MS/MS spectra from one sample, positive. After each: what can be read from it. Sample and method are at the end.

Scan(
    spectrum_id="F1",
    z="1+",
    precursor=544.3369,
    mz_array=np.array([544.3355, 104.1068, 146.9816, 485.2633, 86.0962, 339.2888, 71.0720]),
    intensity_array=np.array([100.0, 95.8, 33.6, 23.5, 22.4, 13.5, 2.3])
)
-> C26H52NO7P, seen as [M+Na]+: LPC 18:1. RT = 13.1 min.
Peak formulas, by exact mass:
- m/z 86.0962 C5H12N+
- m/z 104.1068 C5H14NO+
- m/z 146.9816 C2H5NaO4P+
- m/z 485.2633 C23H43NaO7P+ (C3H9N lost)
- m/z 544.3355 precursor

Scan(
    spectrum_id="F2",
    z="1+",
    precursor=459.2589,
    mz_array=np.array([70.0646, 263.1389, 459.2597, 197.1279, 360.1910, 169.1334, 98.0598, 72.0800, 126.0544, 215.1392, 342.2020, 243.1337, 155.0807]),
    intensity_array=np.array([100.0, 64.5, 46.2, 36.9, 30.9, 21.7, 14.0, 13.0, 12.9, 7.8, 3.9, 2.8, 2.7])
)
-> Ion C24H35N4O5+, likely [M+H]+ of C24H34N4O5; structure open. Class: Polypeptides. (p = 0.98). RT = 6.0 min.
Candidates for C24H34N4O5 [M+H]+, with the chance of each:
- CC(C)C(N)C(=O)N1CCCC1C(=O)N1CCCC1C(=O)NC(Cc1ccccc1)C(=O)O (in silico) (22%)
- other (78%)
Peak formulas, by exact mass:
- m/z 70.0646 C4H8N+
- m/z 72.0800 C4H10N+
- m/z 98.0598 C5H8NO+
- m/z 126.0544 C6H8NO2+
- m/z 169.1334 C9H17N2O+
- m/z 197.1279 C10H17N2O2+
- m/z 215.1392 C10H19N2O3+
- m/z 263.1389 C14H19N2O3+ (C10H16N2O2 lost)
- m/z 360.1910 C19H26N3O4+ (C5H9NO lost)
- m/z 459.2597 precursor

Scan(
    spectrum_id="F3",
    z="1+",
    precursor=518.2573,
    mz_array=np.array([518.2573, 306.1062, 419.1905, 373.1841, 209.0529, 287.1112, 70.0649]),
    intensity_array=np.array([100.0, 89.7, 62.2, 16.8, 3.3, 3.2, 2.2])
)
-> Ion C23H37N5NaO7+, likely [M+Na]+ of C23H37N5O7; structure open. (p = 0.98). RT = 5.7 min.
Candidates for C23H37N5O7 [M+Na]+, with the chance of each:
- CCC(C)C(NC(=O)C1CCCN1C(=O)CNC(=O)C1CCC(=O)N1)C(=O)NC(C(=O)O)C(C)C (in silico) (15%)
- CC(C)CC(NC(=O)C1CCCN1C(=O)CNC(=O)C1CCC(=O)N1)C(=O)NC(C(=O)O)C(C)C (in silico) (7%)
- other (78%)
Peak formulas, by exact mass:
- m/z 373.1841 C17H26N4NaO4+ (C6H11NO3 lost)
- m/z 518.2573 precursor

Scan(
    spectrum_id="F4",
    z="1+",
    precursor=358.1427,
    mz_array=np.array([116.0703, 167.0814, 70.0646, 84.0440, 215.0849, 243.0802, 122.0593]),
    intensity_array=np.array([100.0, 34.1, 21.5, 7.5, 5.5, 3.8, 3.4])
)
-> Ion C15H24N3O5S+, likely [M+H]+ of C15H23N3O5S; structure open. (p = 0.91). RT = 4.6 min.
Candidates, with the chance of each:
- CSCCC(NC(=O)C1CCC(=O)N1)C(=O)N1CCCC1C(=O)O as [M+H]+ (in silico) (20%)
- Glu-Met-Pro, CSCCC(NC(=O)C(N)CCC(=O)O)C(=O)N1CCCC1C(=O)O as [M+H-H2O]+ (5%)
- other (75%)
Peak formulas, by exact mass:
- m/z 70.0646 C4H8N+
- m/z 84.0440 C4H6NO+
- m/z 116.0703 C5H10NO2+
- m/z 167.0814 C8H11N2O2+ (C7H13NO3S lost)
- m/z 215.0849 C9H15N2O2S+ (C6H9NO3 lost)

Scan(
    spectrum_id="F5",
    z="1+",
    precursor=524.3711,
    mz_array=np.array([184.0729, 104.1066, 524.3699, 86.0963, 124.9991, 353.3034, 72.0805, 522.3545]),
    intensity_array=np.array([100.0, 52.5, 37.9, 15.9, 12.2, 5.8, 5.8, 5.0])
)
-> Fragments are those of a lysophosphatidylcholine. Mass fits LPC 18:0, C26H54NO7P, as [M+H]+. RT = 14.1 min.
Peak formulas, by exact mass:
- m/z 72.0805 C4H10N+
- m/z 86.0963 C5H12N+
- m/z 104.1066 C5H14NO+
- m/z 124.9991 C2H6O4P+
- m/z 184.0729 C5H15NO4P+
- m/z 353.3034 C22H41O3+ (C4H14NO4P lost)
- m/z 524.3699 precursor

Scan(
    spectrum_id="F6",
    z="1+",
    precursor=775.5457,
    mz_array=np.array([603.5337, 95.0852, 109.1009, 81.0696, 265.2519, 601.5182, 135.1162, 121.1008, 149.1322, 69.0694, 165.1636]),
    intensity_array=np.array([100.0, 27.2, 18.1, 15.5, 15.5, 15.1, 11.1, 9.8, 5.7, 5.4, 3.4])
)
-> Ion C42H80O10P+, likely [M+H]+ of C42H79O10P; structure open. Class: Glycerophospholipids. (p = 0.95). RT = 17.9 min.
Peak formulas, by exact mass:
- m/z 69.0694 C5H9+
- m/z 81.0696 C6H9+
- m/z 95.0852 C7H11+
- m/z 109.1009 C8H13+
- m/z 121.1008 C9H13+
- m/z 135.1162 C10H15+
- m/z 149.1322 C11H17+
- m/z 265.2519 C18H33O+
- m/z 601.5182 C39H69O4+ (C3H11O6P lost)
- m/z 603.5337 C39H71O4+ (C3H9O6P lost)

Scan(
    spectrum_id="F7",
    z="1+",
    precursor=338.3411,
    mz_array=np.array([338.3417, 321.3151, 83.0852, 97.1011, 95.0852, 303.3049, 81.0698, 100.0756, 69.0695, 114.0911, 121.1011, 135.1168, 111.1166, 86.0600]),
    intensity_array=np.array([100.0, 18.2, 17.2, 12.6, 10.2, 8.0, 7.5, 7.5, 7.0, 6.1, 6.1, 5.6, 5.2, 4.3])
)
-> Composition C22H44NO+; not identified further. Class: Fatty Acyls. Possibly formed in the source. (p = 1.00). RT = 18.9 min.
Peak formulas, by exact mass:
- m/z 69.0695 C5H9+
- m/z 81.0698 C6H9+
- m/z 83.0852 C6H11+
- m/z 86.0600 C4H8NO+
- m/z 95.0852 C7H11+
- m/z 97.1011 C7H13+
- m/z 100.0756 C5H10NO+
- m/z 111.1166 C8H15+
- m/z 114.0911 C6H12NO+
- m/z 121.1011 C9H13+
- m/z 135.1168 C10H15+
- m/z 303.3049 C22H39+ (H2O + NH3 lost)
- m/z 321.3151 C22H41O+ (NH3 lost)
- m/z 338.3417 precursor

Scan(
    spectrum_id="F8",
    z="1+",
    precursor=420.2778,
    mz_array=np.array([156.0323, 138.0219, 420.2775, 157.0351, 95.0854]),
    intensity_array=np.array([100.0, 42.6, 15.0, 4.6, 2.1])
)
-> Ion C21H42NO5S+, likely [M+H]+ of C21H41NO5S; structure open. Class: Fatty Acyls. (p = 0.98). RT = 11.8 min.
Candidates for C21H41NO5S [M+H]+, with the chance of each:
- CCCCCCCCC=CCCCCCCCC(=O)NCC(O)CS(=O)(=O)O (in silico) (14%)
- other (86%)
Peak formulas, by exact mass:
- m/z 138.0219 C3H8NO3S+
- m/z 156.0323 C3H10NO4S+
- m/z 420.2775 precursor

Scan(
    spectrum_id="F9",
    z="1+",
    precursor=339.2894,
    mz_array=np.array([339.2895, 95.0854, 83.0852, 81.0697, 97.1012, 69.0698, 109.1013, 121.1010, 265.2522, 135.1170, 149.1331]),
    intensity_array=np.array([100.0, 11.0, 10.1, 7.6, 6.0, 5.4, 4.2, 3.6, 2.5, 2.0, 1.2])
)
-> Composition C21H39O3+; not identified further. Class: Glycerolipids. (p = 1.00). RT = 11.9 min.
Peak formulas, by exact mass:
- m/z 69.0698 C5H9+
- m/z 81.0697 C6H9+
- m/z 83.0852 C6H11+
- m/z 95.0854 C7H11+
- m/z 97.1012 C7H13+
- m/z 109.1013 C8H13+
- m/z 121.1010 C9H13+
- m/z 135.1170 C10H15+
- m/z 149.1331 C11H17+ (C10H22O3 lost)
- m/z 265.2522 C18H33O+ (C3H6O2 lost)
- m/z 339.2895 precursor

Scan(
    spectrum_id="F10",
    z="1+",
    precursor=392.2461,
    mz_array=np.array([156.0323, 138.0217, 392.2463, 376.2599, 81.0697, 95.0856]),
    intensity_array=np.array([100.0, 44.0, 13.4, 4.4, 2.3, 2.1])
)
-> Ion C19H38NO5S+, likely [M+H]+ of C19H37NO5S; structure open. (p = 0.95). RT = 10.6 min.
Peak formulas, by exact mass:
- m/z 138.0217 C3H8NO3S+
- m/z 156.0323 C3H10NO4S+
- m/z 392.2463 precursor

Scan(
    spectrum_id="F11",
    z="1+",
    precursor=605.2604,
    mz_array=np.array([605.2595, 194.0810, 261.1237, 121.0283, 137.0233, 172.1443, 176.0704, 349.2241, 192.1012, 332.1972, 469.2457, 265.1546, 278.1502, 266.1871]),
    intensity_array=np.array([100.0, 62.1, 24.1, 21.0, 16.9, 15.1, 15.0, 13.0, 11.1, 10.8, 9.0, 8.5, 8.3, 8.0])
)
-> Ion C32H37N4O8+, likely [M+H]+ of C32H36N4O8; structure open. Class: Benzene and substituted derivatives. (p = 0.96). RT = 12.1 min.
Candidates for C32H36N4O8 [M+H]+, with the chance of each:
- CC1OC(c2ccccc2O)=NC1C(=O)N(CCCCNC(=O)c1ccccc1O)CCCNC(=O)c1cccc(O)c1O (in silico) (20%)
- other (80%)
Peak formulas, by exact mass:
- m/z 121.0283 C7H5O2+
- m/z 137.0233 C7H5O3+
- m/z 172.1443 C8H18N3O+
- m/z 176.0704 C10H10NO2+
- m/z 192.1012 C11H14NO2+
- m/z 194.0810 C10H12NO3+
- m/z 261.1237 C14H17N2O3+
- m/z 265.1546 C14H21N2O3+
- m/z 266.1871 C14H24N3O2+
- m/z 278.1502 C14H20N3O3+
- m/z 332.1972 C18H26N3O3+
- m/z 605.2595 precursor

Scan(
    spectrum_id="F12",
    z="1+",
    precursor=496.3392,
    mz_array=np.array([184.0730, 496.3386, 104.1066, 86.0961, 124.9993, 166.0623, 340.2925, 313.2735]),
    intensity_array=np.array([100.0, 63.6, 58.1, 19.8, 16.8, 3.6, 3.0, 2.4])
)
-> lysophosphatidylcholine; LPC 16:0; C24H50NO7P; [M+H]+. The spectrum gives chain length, not branching or attachment site. RT = 12.8 min.
Peak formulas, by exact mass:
- m/z 86.0961 C5H12N+
- m/z 104.1066 C5H14NO+
- m/z 124.9993 C2H6O4P+
- m/z 184.0730 C5H15NO4P+
- m/z 496.3386 precursor

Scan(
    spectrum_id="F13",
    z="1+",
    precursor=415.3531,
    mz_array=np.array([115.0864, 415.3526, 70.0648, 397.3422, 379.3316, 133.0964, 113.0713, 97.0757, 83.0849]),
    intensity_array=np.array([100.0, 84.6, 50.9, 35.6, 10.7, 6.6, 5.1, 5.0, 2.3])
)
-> Ion C23H47N2O4+, likely [M+H]+ of C23H46N2O4; structure open. (p = 0.99). RT = 12.9 min.
Candidates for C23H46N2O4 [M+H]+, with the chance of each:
- 3-hydroxyoctadecanoyl ornithine, CCCCCCCCCCCCCCCC(O)CC(=O)NC(CCCN)C(=O)O (26%)
- CCCCCCC(O)CCCCCCCCCCC(=O)NC(CCCN)C(=O)O (in silico) (6%)
- other (68%)
Peak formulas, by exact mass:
- m/z 70.0648 C4H8N+
- m/z 97.0757 C5H9N2+
- m/z 113.0713 C5H9N2O+
- m/z 115.0864 C5H11N2O+
- m/z 133.0964 C5H13N2O2+
- m/z 379.3316 C23H43N2O2+ (2 H2O lost)
- m/z 397.3422 C23H45N2O3+ (H2O lost)
- m/z 415.3526 precursor

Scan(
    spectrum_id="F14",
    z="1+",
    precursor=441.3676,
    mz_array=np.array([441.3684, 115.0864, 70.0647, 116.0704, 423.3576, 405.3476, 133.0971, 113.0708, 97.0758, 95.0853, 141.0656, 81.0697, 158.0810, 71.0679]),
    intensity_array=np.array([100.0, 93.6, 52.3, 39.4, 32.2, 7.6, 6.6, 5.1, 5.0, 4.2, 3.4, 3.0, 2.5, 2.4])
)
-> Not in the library, but it fragments like FA 17:1 amide of ornithine offset by +58.0419 = +C3H6O. (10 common, 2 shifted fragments) Ion C25H49N2O4+, neutral C25H48N2O4. Treat the relationship as a lead only. RT = 13.3 min.
Peak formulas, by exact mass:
- m/z 70.0647 C4H8N+
- m/z 81.0697 C6H9+
- m/z 95.0853 C7H11+
- m/z 97.0758 C5H9N2+
- m/z 115.0864 C5H11N2O+
- m/z 116.0704 C5H10NO2+
- m/z 133.0971 C5H13N2O2+
- m/z 405.3476 C25H45N2O2+ (2 H2O lost)
- m/z 423.3576 C25H47N2O3+ (H2O lost)
- m/z 441.3684 precursor

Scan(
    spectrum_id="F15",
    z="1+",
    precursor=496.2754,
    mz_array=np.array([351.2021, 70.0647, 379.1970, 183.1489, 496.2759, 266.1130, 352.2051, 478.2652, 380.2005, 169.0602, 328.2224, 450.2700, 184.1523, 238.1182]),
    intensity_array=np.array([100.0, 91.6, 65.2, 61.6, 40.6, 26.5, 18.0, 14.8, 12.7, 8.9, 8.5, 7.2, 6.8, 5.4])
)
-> Ion C23H38N5O7+, likely [M+H]+ of C23H37N5O7; structure open. Class: Polypeptides. (p = 0.91). RT = 5.8 min.
Candidates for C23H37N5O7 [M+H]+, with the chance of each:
- CCC(C)C(NC(=O)C1CCCN1C(=O)CNC(=O)C1CCC(=O)N1)C(=O)NC(C(=O)O)C(C)C (in silico) (8%)
- CC(C)CC(NC(=O)C1CCCN1C(=O)CNC(=O)C1CCC(=O)N1)C(=O)NC(C(=O)O)C(C)C (in silico) (6%)
- other (86%)
Peak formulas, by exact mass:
- m/z 70.0647 C4H8N+
- m/z 169.0602 C7H9N2O3+
- m/z 183.1489 C10H19N2O+
- m/z 238.1182 C11H16N3O3+
- m/z 266.1130 C12H16N3O4+
- m/z 328.2224 C16H30N3O4+ (C7H8N2O3 lost)
- m/z 351.2021 C17H27N4O4+ (C6H11NO3 lost)
- m/z 379.1970 C18H27N4O5+ (C5H11NO2 lost)
- m/z 450.2700 C22H36N5O5+ (CH2O2 lost)
- m/z 478.2652 C23H36N5O6+ (H2O lost)
- m/z 496.2759 precursor

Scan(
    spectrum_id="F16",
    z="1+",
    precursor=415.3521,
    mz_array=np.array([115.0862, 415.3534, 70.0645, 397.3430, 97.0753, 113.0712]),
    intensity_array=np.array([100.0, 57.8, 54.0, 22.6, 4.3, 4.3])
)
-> Ion C23H47N2O4+, likely [M+H]+ of C23H46N2O4; structure open. Class: Carboxylic acids and derivatives. (p = 0.99). RT = 14.1 min.
Candidates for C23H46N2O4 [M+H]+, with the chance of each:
- 3-hydroxyoctadecanoyl ornithine, CCCCCCCCCCCCCCCC(O)CC(=O)NC(CCCN)C(=O)O (26%)
- CCCCCCC(O)CCCCCCCCCCC(=O)NC(CCCN)C(=O)O (in silico) (6%)
- other (68%)
Peak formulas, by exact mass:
- m/z 70.0645 C4H8N+
- m/z 97.0753 C5H9N2+
- m/z 113.0712 C5H9N2O+
- m/z 115.0862 C5H11N2O+
- m/z 397.3430 C23H45N2O3+ (H2O lost)
- m/z 415.3534 precursor

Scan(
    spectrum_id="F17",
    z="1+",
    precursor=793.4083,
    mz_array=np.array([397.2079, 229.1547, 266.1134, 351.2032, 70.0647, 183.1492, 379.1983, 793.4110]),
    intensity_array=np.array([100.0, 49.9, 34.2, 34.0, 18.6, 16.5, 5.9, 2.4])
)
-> Composition C36H57N8O12+; not identified further. Class: Polypeptides. (p = 0.93). RT = 4.8 min.
Peak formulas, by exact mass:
- m/z 70.0647 C4H8N+
- m/z 183.1492 C10H19N2O+
- m/z 229.1547 C11H21N2O3+
- m/z 793.4110 precursor

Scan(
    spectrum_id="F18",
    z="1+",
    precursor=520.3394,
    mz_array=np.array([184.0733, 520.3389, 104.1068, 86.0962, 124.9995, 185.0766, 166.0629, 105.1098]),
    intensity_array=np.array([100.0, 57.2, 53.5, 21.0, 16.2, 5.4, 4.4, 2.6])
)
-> Fragments are those of a lysophosphatidylcholine. Mass fits LPC 18:2, C26H50NO7P, as [M+H]+. RT = 12.5 min.
Peak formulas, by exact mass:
- m/z 86.0962 C5H12N+
- m/z 104.1068 C5H14NO+
- m/z 124.9995 C2H6O4P+
- m/z 166.0629 C5H13NO3P+
- m/z 184.0733 C5H15NO4P+
- m/z 520.3389 precursor

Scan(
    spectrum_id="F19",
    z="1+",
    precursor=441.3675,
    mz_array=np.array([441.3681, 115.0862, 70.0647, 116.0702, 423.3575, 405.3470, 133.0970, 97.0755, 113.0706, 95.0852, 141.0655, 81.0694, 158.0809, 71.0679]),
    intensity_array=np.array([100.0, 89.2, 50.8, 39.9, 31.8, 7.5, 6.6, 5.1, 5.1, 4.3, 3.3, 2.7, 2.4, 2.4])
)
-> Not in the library, but it fragments like FA 17:1 amide of ornithine offset by +58.0419 = +C3H6O. 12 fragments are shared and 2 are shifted. That gives C25H48N2O4 ([M+H]+). The scaffold is a hypothesis. RT = 14.8 min.
Peak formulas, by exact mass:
- m/z 70.0647 C4H8N+
- m/z 81.0694 C6H9+
- m/z 95.0852 C7H11+
- m/z 97.0755 C5H9N2+
- m/z 115.0862 C5H11N2O+
- m/z 116.0702 C5H10NO2+
- m/z 133.0970 C5H13N2O2+
- m/z 405.3470 C25H45N2O2+ (2 H2O lost)
- m/z 423.3575 C25H47N2O3+ (H2O lost)
- m/z 441.3681 precursor

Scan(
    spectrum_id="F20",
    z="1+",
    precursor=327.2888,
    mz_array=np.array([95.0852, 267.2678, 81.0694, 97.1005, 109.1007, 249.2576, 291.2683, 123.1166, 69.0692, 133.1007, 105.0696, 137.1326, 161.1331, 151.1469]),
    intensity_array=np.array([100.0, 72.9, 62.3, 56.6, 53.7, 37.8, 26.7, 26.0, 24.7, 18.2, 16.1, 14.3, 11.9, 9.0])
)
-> Composition C20H39O3+; not identified further. (p = 0.98). RT = 16.2 min.
Peak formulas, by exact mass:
- m/z 69.0692 C5H9+
- m/z 81.0694 C6H9+
- m/z 95.0852 C7H11+
- m/z 97.1005 C7H13+
- m/z 105.0696 C8H9+
- m/z 109.1007 C8H13+
- m/z 123.1166 C9H15+
- m/z 133.1007 C10H13+ (C10H26O3 lost)
- m/z 137.1326 C10H17+ (C10H22O3 lost)
- m/z 161.1331 C12H17+ (C8H22O3 lost)
- m/z 249.2576 C18H33+ (C2H6O3 lost)
- m/z 267.2678 C18H35O+ (C2H4O2 lost)
- m/z 291.2683 C20H35O+ (2 H2O lost)

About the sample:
Organism: Ruegeria
Acquired on: impact II
Preparation in this study: Cultures on agar or in broth extracted with 2:2:1 MeOH:EtOAc:H2O, wet or lyophilized; LC-MS/MS on a Bruker impact II QTOF.
Sample metadata: extract: Wet; strain: Ofav3-42; medium: agar
Dataset: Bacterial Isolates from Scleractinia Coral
